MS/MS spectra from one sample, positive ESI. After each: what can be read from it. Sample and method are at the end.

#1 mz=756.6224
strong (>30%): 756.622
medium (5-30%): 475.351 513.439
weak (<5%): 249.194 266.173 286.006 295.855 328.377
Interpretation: Not annotated. It comes off at 725 s.

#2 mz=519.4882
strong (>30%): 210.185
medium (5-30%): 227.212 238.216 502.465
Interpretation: Ion formula C33H63N2O2+; adduct and structure open. It comes off at 773 s.

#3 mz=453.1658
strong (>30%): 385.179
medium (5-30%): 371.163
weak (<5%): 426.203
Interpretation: No confident match or formula. It comes off at 732 s.

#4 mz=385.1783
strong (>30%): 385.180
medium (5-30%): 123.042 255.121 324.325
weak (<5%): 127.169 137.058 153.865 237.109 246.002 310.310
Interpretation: Not annotated. It comes off at 728 s.

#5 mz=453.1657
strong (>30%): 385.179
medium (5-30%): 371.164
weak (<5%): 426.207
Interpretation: No confident match or formula. It comes off at 738 s.

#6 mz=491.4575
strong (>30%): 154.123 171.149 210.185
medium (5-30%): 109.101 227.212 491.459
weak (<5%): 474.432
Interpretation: Fragment formulas: 474.432 C31H56NO2+, 227.212 C13H27N2O+, 210.185 C13H24NO+, 171.149 C9H19N2O+, 154.123 C9H16NO+, 109.101 C8H13+. Ion formula C31H59N2O2+; adduct and structure open. It comes off at 717 s.

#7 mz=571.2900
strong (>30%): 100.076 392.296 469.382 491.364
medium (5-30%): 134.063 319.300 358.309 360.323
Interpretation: Unknown. It comes off at 748 s.

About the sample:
MS platform: Q Exactive
This injection: run type: blank; method: C18 reverse phase, Q Exactive, positive ESI
Study: Lab ETNP 2017 and 2018
